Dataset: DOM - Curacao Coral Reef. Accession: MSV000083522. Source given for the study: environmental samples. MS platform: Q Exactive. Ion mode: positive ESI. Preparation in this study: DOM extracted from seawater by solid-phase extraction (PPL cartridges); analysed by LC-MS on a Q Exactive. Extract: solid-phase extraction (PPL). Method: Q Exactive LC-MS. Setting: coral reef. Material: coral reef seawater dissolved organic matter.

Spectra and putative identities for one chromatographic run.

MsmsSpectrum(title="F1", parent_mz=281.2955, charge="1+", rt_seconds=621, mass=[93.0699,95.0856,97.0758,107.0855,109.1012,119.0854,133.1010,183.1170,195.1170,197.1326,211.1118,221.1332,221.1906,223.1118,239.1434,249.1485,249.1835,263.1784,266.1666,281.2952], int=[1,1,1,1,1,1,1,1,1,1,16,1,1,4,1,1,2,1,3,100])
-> Not annotated.

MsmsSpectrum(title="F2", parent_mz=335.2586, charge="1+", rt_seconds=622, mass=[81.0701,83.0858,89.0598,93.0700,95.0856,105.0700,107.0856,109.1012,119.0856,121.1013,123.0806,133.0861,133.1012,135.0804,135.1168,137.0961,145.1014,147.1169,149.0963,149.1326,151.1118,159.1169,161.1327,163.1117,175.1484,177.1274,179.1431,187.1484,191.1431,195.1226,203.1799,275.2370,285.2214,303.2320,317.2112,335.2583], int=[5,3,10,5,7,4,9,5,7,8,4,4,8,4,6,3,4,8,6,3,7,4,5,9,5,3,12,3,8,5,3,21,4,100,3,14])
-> Ion C21H35O3+, likely [M+H]+ of C21H34O3; structure open.
Annotated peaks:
  81.0701 C6H9+
  93.0700 C7H9+
  95.0856 C7H11+
  107.0856 C8H11+
  109.1012 C8H13+
  119.0856 C9H11+
  121.1013 C9H13+
  123.0806 C8H11O+
  133.1012 C10H13+
  135.0804 C9H11O+
  135.1168 C10H15+
  145.1014 C11H13+ (C10H22O3 lost)
  147.1169 C11H15+ (C10H20O3 lost)
  149.0963 C10H13O+ (C11H22O2 lost)
  151.1118 C10H15O+ (C11H20O2 lost)
  161.1327 C12H17+ (C9H18O3 lost)
  163.1117 C11H15O+ (C10H20O2 lost)
  175.1484 C13H19+ (C8H16O3 lost)
  179.1431 C12H19O+ (C9H16O2 lost)
  191.1431 C13H19O+ (C8H16O2 lost)
  275.2370 C19H31O+ (C2H4O2 lost)
  303.2320 C20H31O2+ (CH4O lost)
  335.2583 C21H35O3+ (precursor)

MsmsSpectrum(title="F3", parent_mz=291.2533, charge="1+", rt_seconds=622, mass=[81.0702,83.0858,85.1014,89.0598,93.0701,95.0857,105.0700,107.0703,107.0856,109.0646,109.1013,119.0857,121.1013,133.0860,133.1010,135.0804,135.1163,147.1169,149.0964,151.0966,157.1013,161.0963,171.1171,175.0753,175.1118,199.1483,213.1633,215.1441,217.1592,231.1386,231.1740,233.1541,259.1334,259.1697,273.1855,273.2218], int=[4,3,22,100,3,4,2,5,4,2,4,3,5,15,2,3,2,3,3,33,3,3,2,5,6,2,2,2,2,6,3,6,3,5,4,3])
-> Ion C16H35O4+, likely [M+H]+ of C16H34O4; structure open. Class: Organooxygen compounds.
Ranked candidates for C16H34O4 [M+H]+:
  2-[2-(2-decoxyethoxy)ethoxy]ethanol, CCCCCCCCCCOCCOCCOCCO: 30%
  2-[2-[2-(8-methylnonoxy)ethoxy]ethoxy]ethanol, CC(C)CCCCCCCOCCOCCOCCO: 16%
  2-[2-[2-(7-methylnonoxy)ethoxy]ethoxy]ethanol, CCC(C)CCCCCCOCCOCCOCCO: 6%
  2-[2-[2-(3-methylnonoxy)ethoxy]ethoxy]ethanol, CCCCCCC(C)CCOCCOCCOCCO: 6%
  none of these: 42%
Annotated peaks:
  81.0702 C6H9+
  85.1014 C6H13+
  107.0703 C4H11O3+ (C12H24O lost)
  121.1013 C9H13+ (C7H22O4 lost)
  151.0966 C6H15O4+ (C10H20 lost)

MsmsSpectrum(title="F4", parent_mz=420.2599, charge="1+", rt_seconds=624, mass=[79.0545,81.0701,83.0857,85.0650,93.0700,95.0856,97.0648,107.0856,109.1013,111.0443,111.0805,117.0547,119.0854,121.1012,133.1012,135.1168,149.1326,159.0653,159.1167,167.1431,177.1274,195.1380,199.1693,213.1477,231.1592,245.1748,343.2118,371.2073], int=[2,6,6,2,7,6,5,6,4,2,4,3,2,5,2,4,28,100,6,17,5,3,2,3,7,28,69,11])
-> Ion C20H38NO8+, likely [M+NH4]+ of C20H34O8; structure open.
Annotated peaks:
  81.0701 C6H9+
  83.0857 C6H11+
  93.0700 C7H9+
  95.0856 C7H11+
  97.0648 C6H9O+
  107.0856 C8H11+
  109.1013 C8H13+
  111.0805 C7H11O+
  121.1012 C9H13+
  149.1326 C11H17+
  159.0653 C7H11O4+
  159.1167 C12H15+
  167.1431 C11H19O+
  177.1274 C12H17O+
  231.1592 C12H23O4+ (C8H15NO4 lost)
  245.1748 C13H25O4+ (C7H13NO4 lost)
  343.2118 C18H31O6+ (C2H7NO2 lost)
  371.2073 C19H31O7+ (CH7NO lost)

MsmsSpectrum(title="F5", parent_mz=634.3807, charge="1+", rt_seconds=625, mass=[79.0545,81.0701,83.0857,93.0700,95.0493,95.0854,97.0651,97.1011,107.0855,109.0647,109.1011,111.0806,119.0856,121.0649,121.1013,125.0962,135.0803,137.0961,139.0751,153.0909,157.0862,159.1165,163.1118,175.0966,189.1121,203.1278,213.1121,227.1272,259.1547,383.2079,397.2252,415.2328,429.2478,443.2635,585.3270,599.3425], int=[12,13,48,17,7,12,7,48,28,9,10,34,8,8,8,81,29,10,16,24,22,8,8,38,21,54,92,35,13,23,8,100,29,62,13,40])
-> Ion C31H56NO12+, likely [M+NH4]+ of C31H52O12; structure open.
Annotated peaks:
  79.0545 C6H7+
  81.0701 C6H9+
  83.0857 C6H11+
  93.0700 C7H9+
  95.0493 C6H7O+
  95.0854 C7H11+
  97.0651 C6H9O+
  97.1011 C7H13+
  107.0855 C8H11+
  109.0647 C7H9O+
  109.1011 C8H13+
  111.0806 C7H11O+
  119.0856 C9H11+
  121.0649 C8H9O+
  121.1013 C9H13+
  125.0962 C8H13O+
  135.0803 C9H11O+
  137.0961 C9H13O+
  139.0751 C8H11O2+
  153.0909 C9H13O2+
  157.0862 C8H13O3+
  159.1165 C12H15+
  163.1118 C11H15O+
  175.0966 C8H15O4+
  189.1121 C9H17O4+
  203.1278 C10H19O4+
  213.1121 C11H17O4+
  227.1272 C12H19O4+
  259.1547 C13H23O5+
  383.2079 C20H31O7+
  415.2328 C21H35O8+
  429.2478 C22H37O8+
  443.2635 C23H39O8+ (C8H17NO4 lost)
  585.3270 C30H49O11+ (CH7NO lost)
  599.3425 C31H51O11+ (H2O + NH3 lost)

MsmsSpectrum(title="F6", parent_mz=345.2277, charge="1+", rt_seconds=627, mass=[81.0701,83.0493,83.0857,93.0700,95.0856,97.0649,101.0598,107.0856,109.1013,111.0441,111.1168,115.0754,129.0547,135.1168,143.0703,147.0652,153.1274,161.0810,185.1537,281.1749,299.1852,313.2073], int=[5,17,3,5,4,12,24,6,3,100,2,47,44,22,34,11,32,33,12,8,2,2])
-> Ion C18H33O6+, likely [M+H]+ of C18H32O6; structure open. Class: Fatty Acyls.
Annotated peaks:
  81.0701 C6H9+
  83.0493 C5H7O+
  93.0700 C7H9+
  95.0856 C7H11+
  97.0649 C6H9O+
  101.0598 C5H9O2+
  107.0856 C8H11+
  111.0441 C6H7O2+
  115.0754 C6H11O2+
  129.0547 C6H9O3+
  135.1168 C10H15+
  143.0703 C7H11O3+
  147.0652 C6H11O4+ (C12H22O2 lost)
  153.1274 C10H17O+ (C8H16O5 lost)
  161.0810 C7H13O4+ (C11H20O2 lost)
  185.1537 C11H21O2+ (C7H12O4 lost)
  281.1749 C16H25O4+ (C2H8O2 lost)

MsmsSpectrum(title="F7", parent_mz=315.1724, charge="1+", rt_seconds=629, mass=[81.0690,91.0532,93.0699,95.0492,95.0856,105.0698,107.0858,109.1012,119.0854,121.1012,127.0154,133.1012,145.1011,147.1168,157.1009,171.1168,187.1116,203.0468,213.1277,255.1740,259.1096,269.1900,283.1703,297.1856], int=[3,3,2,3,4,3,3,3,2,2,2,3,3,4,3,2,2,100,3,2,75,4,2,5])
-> Ion C16H28O4P+, likely [M+H]+ of C16H27O4P; structure open. Class: Organic phosphoric acids and derivatives.
Ranked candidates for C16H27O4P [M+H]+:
  COP(=O)(OC)Oc1ccc(C(C)(C)C)cc1C(C)(C)C (in silico): 19%
  none of these: 81%
Annotated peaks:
  203.0468 C8H12O4P+ (C8H16 lost)
  259.1096 C12H20O4P+ (C4H8 lost)

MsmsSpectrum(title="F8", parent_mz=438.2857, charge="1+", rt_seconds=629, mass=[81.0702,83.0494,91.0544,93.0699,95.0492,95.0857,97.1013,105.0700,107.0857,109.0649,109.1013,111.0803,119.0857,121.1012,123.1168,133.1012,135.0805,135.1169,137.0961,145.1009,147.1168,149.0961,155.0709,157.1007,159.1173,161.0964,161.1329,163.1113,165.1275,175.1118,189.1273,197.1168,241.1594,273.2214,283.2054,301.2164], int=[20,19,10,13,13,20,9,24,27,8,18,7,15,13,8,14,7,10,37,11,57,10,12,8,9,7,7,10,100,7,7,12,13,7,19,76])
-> Ion C24H40NO6+, likely [M+NH4]+ of C24H36O6; structure open.
Annotated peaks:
  81.0702 C6H9+
  83.0494 C5H7O+
  91.0544 C7H7+
  93.0699 C7H9+
  95.0492 C6H7O+
  95.0857 C7H11+
  97.1013 C7H13+
  105.0700 C8H9+
  107.0857 C8H11+
  109.0649 C7H9O+
  109.1013 C8H13+
  111.0803 C7H11O+
  119.0857 C9H11+
  121.1012 C9H13+
  123.1168 C9H15+
  133.1012 C10H13+
  135.0805 C9H11O+
  135.1169 C10H15+
  137.0961 C9H13O+
  145.1009 C11H13+
  147.1168 C11H15+
  149.0961 C10H13O+
  155.0709 C8H11O3+
  157.1007 C12H13+
  159.1173 C12H15+
  161.0964 C11H13O+
  161.1329 C12H17+
  163.1113 C11H15O+
  165.1275 C11H17O+
  175.1118 C12H15O+
  189.1273 C13H17O+
  197.1168 C11H17O3+
  273.2214 C19H29O+ (C5H11NO5 lost)
  301.2164 C20H29O2+ (C4H11NO4 lost)

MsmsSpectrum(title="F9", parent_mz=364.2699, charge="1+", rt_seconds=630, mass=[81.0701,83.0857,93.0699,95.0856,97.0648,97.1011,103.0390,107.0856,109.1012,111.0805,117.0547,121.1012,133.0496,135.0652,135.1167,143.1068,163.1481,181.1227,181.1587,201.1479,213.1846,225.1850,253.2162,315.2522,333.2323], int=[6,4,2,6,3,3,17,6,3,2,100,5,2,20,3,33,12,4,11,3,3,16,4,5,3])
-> Ion C18H38NO6+, likely [M+NH4]+ of C18H34O6; structure open.
Annotated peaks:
  81.0701 C6H9+
  83.0857 C6H11+
  95.0856 C7H11+
  103.0390 C4H7O3+
  107.0856 C8H11+
  117.0547 C5H9O3+
  121.1012 C9H13+
  135.0652 C5H11O4+
  143.1068 C8H15O2+
  163.1481 C12H19+
  181.1587 C12H21O+ (C6H17NO5 lost)

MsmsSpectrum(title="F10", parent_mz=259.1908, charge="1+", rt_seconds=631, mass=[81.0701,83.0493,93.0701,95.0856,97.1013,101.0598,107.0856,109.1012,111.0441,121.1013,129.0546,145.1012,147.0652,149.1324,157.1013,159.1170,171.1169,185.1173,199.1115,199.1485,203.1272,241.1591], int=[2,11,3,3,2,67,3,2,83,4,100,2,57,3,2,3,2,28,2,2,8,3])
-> [M+H]+ of dibutyladipate (C14H26O4); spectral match. CCCCOC(=O)CCCCC(=O)OCCCC Stereochemistry is not determined.
Annotated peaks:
  83.0493 C5H7O+ (C9H20O3 lost)
  101.0598 C5H9O2+ from *C(=O)OCCCC
  111.0441 C6H7O2+ (C8H20O2 lost)
  129.0546 C6H9O3+ (C8H18O lost)
  147.0652 C6H11O4+ (C8H16 lost)
  185.1173 C10H17O3+ from *C(=O)CCCCC(=O)OCCCC
  203.1272 C10H19O4+ from *OC(=O)CCCCC(=O)OCCCC

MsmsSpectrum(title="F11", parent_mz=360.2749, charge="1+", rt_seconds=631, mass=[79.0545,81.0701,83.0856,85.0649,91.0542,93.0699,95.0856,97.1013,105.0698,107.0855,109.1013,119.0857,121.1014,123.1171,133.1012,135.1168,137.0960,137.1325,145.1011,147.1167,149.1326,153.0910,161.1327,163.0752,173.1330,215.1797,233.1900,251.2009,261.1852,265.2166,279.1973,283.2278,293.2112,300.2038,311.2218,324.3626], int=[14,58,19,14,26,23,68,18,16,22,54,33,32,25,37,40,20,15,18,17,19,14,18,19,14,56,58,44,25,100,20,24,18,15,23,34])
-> Ion C19H38NO5+, likely [M+NH4]+ of C19H34O5; structure open.
Annotated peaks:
  79.0545 C6H7+
  81.0701 C6H9+
  83.0856 C6H11+
  85.0649 C5H9O+
  91.0542 C7H7+
  93.0699 C7H9+
  95.0856 C7H11+
  97.1013 C7H13+
  105.0698 C8H9+
  107.0855 C8H11+
  109.1013 C8H13+
  119.0857 C9H11+
  121.1014 C9H13+
  123.1171 C9H15+
  133.1012 C10H13+
  135.1168 C10H15+
  137.0960 C9H13O+
  137.1325 C10H17+
  145.1011 C11H13+
  147.1167 C11H15+
  149.1326 C11H17+
  153.0910 C9H13O2+
  161.1327 C12H17+ (C7H21NO5 lost)
  163.0752 C10H11O2+ (C9H27NO3 lost)
  173.1330 C13H17+ (C6H21NO5 lost)
  215.1797 C16H23+ (C3H15NO5 lost)
  233.1900 C16H25O+ (C3H13NO4 lost)
  251.2009 C16H27O2+ (C3H11NO3 lost)
  261.1852 C17H25O2+ (C2H13NO3 lost)
  265.2166 C17H29O2+ (C2H9NO3 lost)
  283.2278 C17H31O3+ (C2H7NO2 lost)
  293.2112 C18H29O3+ (CH9NO2 lost)
  311.2218 C18H31O4+ (CH7NO lost)

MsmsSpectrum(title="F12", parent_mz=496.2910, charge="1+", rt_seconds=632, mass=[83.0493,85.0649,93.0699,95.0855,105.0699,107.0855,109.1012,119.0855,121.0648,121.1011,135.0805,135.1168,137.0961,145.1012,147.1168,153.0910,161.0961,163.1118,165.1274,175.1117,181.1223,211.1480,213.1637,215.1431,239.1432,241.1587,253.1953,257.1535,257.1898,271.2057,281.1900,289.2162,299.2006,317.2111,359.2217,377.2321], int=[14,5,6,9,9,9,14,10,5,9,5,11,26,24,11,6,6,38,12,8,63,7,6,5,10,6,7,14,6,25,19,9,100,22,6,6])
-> Ion C26H42NO8+, likely [M+NH4]+ of C26H38O8; structure open.
Annotated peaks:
  83.0493 C5H7O+
  85.0649 C5H9O+
  93.0699 C7H9+
  95.0855 C7H11+
  105.0699 C8H9+
  107.0855 C8H11+
  109.1012 C8H13+
  119.0855 C9H11+
  121.0648 C8H9O+
  121.1011 C9H13+
  135.0805 C9H11O+
  135.1168 C10H15+
  137.0961 C9H13O+
  145.1012 C11H13+
  147.1168 C11H15+
  153.0910 C9H13O2+
  161.0961 C11H13O+
  163.1118 C11H15O+
  165.1274 C11H17O+
  175.1117 C12H15O+
  181.1223 C11H17O2+
  211.1480 C16H19+
  213.1637 C16H21+
  215.1431 C15H19O+
  239.1432 C17H19O+
  241.1587 C17H21O+
  253.1953 C19H25+
  257.1535 C17H21O2+
  257.1898 C18H25O+
  271.2057 C19H27O+
  289.2162 C19H29O2+
  299.2006 C20H27O2+ (C6H15NO6 lost)
  317.2111 C20H29O3+ (C6H13NO5 lost)
  359.2217 C22H31O4+ (C4H11NO4 lost)
  377.2321 C22H33O5+ (C4H9NO3 lost)

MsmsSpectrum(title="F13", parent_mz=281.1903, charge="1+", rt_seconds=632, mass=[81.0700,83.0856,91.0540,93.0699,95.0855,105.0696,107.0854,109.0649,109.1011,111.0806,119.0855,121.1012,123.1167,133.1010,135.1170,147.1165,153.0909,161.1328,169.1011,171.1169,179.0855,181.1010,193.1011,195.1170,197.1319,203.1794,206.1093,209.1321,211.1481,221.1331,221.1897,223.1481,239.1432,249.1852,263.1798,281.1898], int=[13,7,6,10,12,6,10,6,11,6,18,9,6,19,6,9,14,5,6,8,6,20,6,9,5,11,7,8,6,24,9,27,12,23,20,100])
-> Composition C20H25O+; not identified further. Possibly an in-source product of F12.
Annotated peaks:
  81.0700 C6H9+
  83.0856 C6H11+ (C14H14O lost)
  91.0540 C7H7+ (C13H18O lost)
  93.0699 C7H9+ (C13H16O lost)
  95.0855 C7H11+ (C13H14O lost)
  105.0696 C8H9+ (C12H16O lost)
  107.0854 C8H11+ (C12H14O lost)
  109.0649 C7H9O+ (C13H16 lost)
  109.1011 C8H13+ (C12H12O lost)
  111.0806 C7H11O+ (C13H14 lost)
  119.0855 C9H11+ (C11H14O lost)
  121.1012 C9H13+ (C11H12O lost)
  123.1167 C9H15+ (C11H10O lost)
  133.1010 C10H13+ (C10H12O lost)
  135.1170 C10H15+ (C10H10O lost)
  147.1165 C11H15+ (C9H10O lost)
  161.1328 C12H17+ (C8H8O lost)
  169.1011 C13H13+ (C7H12O lost)
  171.1169 C13H15+ (C7H10O lost)
  179.0855 C14H11+ (C6H14O lost)
  181.1010 C14H13+ (C6H12O lost)
  193.1011 C15H13+ (C5H12O lost)
  195.1170 C15H15+ (C5H10O lost)
  197.1319 C15H17+ (C5H8O lost)
  206.1093 C16H14+•
  209.1321 C16H17+ (C4H8O lost)
  211.1481 C16H19+ (C4H6O lost)
  221.1331 C17H17+ (C3H8O lost)
  223.1481 C17H19+ (C3H6O lost)
  239.1432 C17H19O+ (C3H6 lost)
  263.1798 C20H23+ (H2O lost)
  281.1898 C20H25O+ (precursor)

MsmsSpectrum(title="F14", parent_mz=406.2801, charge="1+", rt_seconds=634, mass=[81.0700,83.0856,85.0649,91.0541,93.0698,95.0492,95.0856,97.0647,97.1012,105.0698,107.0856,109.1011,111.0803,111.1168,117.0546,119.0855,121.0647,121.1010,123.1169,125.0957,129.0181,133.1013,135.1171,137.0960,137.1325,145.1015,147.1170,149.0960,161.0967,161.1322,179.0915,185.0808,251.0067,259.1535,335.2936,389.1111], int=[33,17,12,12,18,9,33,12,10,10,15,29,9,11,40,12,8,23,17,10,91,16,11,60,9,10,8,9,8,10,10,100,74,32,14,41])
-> Ion C20H40NO7+, likely [M+NH4]+ of C20H36O7; structure open.
Annotated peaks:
  81.0700 C6H9+
  83.0856 C6H11+
  85.0649 C5H9O+
  91.0541 C7H7+
  93.0698 C7H9+
  95.0492 C6H7O+
  95.0856 C7H11+
  97.0647 C6H9O+
  97.1012 C7H13+
  105.0698 C8H9+
  107.0856 C8H11+
  109.1011 C8H13+
  111.0803 C7H11O+
  111.1168 C8H15+
  117.0546 C5H9O3+
  119.0855 C9H11+
  121.0647 C8H9O+
  121.1010 C9H13+
  123.1169 C9H15+
  125.0957 C8H13O+
  129.0181 C5H5O4+
  133.1013 C10H13+
  135.1171 C10H15+
  137.0960 C9H13O+
  137.1325 C10H17+
  145.1015 C11H13+
  147.1170 C11H15+
  149.0960 C10H13O+
  161.0967 C11H13O+
  161.1322 C12H17+
  179.0915 C7H15O5+
  185.0808 C9H13O4+
  259.1535 C13H23O5+ (C7H17NO2 lost)

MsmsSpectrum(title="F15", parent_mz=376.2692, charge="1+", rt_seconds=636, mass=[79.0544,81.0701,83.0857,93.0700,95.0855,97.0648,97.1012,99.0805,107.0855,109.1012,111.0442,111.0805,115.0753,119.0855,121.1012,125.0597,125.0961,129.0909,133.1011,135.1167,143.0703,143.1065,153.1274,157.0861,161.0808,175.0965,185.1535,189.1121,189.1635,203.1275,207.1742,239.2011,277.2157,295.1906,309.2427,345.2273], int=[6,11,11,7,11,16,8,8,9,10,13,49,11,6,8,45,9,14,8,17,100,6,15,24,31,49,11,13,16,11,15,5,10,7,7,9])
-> Ion C19H38NO6+, likely [M+NH4]+ of C19H34O6; structure open. Class: Fatty Acyls.
Annotated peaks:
  79.0544 C6H7+
  81.0701 C6H9+
  83.0857 C6H11+
  93.0700 C7H9+
  95.0855 C7H11+
  97.0648 C6H9O+
  97.1012 C7H13+
  99.0805 C6H11O+
  107.0855 C8H11+
  109.1012 C8H13+
  111.0442 C6H7O2+
  111.0805 C7H11O+
  115.0753 C6H11O2+
  119.0855 C9H11+
  121.1012 C9H13+
  125.0597 C7H9O2+
  125.0961 C8H13O+
  129.0909 C7H13O2+
  133.1011 C10H13+
  135.1167 C10H15+
  143.0703 C7H11O3+
  143.1065 C8H15O2+
  153.1274 C10H17O+
  157.0861 C8H13O3+
  161.0808 C7H13O4+
  175.0965 C8H15O4+
  185.1535 C11H21O2+ (C8H17NO4 lost)
  189.1121 C9H17O4+ (C10H21NO2 lost)
  189.1635 C14H21+ (C5H17NO6 lost)
  203.1275 C10H19O4+ (C9H19NO2 lost)
  239.2011 C15H27O2+ (C4H11NO4 lost)
  277.2157 C18H29O2+ (CH9NO4 lost)
  295.1906 C17H27O4+ (C2H11NO2 lost)
  345.2273 C18H33O6+ (CH5N lost)

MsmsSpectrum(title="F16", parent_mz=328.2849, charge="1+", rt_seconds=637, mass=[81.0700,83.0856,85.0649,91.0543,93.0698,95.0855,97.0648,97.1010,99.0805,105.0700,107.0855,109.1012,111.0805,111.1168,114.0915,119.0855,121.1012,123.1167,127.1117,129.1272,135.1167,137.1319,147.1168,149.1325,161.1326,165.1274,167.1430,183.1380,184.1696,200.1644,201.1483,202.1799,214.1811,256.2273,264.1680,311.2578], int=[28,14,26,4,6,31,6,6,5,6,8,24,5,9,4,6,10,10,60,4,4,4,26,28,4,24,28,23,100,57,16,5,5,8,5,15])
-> Composition C19H38NO3+; not identified further.
Annotated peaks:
  81.0700 C6H9+
  83.0856 C6H11+
  85.0649 C5H9O+
  91.0543 C7H7+
  93.0698 C7H9+
  95.0855 C7H11+
  97.0648 C6H9O+
  97.1010 C7H13+
  99.0805 C6H11O+
  105.0700 C8H9+
  107.0855 C8H11+
  109.1012 C8H13+
  111.0805 C7H11O+
  111.1168 C8H15+
  119.0855 C9H11+
  121.1012 C9H13+
  123.1167 C9H15+
  127.1117 C8H15O+
  135.1167 C10H15+ (C9H23NO3 lost)
  147.1168 C11H15+ (C8H23NO3 lost)
  149.1325 C11H17+ (C8H21NO3 lost)
  161.1326 C12H17+ (C7H21NO3 lost)
  165.1274 C11H17O+ (C8H21NO2 lost)
  167.1430 C11H19O+ (C8H19NO2 lost)
  183.1380 C11H19O2+ (C8H19NO lost)
  184.1696 C11H22NO+ (C8H16O2 lost)
  200.1644 C11H22NO2+ (C8H16O lost)
  201.1483 C11H21O3+ (C8H17N lost)
  202.1799 C11H24NO2+ (C8H14O lost)
  214.1811 C12H24NO2+ (C7H14O lost)
  256.2273 C15H30NO2+ (C4H8O lost)
  311.2578 C19H35O3+ (NH3 lost)

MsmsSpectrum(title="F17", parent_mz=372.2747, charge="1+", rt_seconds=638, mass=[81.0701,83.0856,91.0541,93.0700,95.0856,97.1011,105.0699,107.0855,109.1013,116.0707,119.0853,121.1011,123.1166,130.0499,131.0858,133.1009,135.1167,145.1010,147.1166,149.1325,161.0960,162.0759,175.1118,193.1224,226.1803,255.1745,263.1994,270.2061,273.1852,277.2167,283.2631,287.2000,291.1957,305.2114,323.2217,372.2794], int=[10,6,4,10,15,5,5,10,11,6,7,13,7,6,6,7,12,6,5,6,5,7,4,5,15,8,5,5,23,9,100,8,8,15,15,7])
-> Composition C20H38NO5+; not identified further.
Annotated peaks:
  81.0701 C6H9+
  83.0856 C6H11+
  91.0541 C7H7+
  93.0700 C7H9+
  95.0856 C7H11+
  97.1011 C7H13+
  105.0699 C8H9+
  107.0855 C8H11+
  109.1013 C8H13+
  119.0853 C9H11+
  121.1011 C9H13+
  123.1166 C9H15+
  131.0858 C10H11+
  133.1009 C10H13+
  135.1167 C10H15+
  145.1010 C11H13+
  147.1166 C11H15+
  149.1325 C11H17+
  161.0960 C11H13O+
  162.0759 C6H12NO4+
  175.1118 C12H15O+ (C8H23NO4 lost)
  193.1224 C12H17O2+ (C8H21NO3 lost)
  226.1803 C13H24NO2+ (C7H14O3 lost)
  255.1745 C18H23O+ (C2H15NO4 lost)
  270.2061 C15H28NO3+ (C5H10O2 lost)
  273.1852 C18H25O2+ (C2H13NO3 lost)
  277.2167 C18H29O2+ (C2H9NO3 lost)
  283.2631 C18H35O2+ (C2H3NO3 lost)
  287.2000 C19H27O2+ (CH11NO3 lost)
  291.1957 C18H27O3+ (C2H11NO2 lost)
  305.2114 C19H29O3+ (CH9NO2 lost)
  323.2217 C19H31O4+ (CH7NO lost)

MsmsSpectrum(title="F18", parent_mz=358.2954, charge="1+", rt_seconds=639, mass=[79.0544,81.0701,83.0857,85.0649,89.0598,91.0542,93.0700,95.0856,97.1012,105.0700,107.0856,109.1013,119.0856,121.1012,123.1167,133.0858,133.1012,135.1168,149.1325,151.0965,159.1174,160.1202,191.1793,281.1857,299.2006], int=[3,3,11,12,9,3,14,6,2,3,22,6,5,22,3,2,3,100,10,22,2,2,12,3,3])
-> Composition C20H40NO4+; not identified further.
Annotated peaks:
  83.0857 C6H11+
  85.0649 C5H9O+
  93.0700 C7H9+
  95.0856 C7H11+
  107.0856 C8H11+
  109.1013 C8H13+
  119.0856 C9H11+
  121.1012 C9H13+
  135.1168 C10H15+
  149.1325 C11H17+
  151.0965 C6H15O4+
  191.1793 C14H23+ (C6H17NO4 lost)
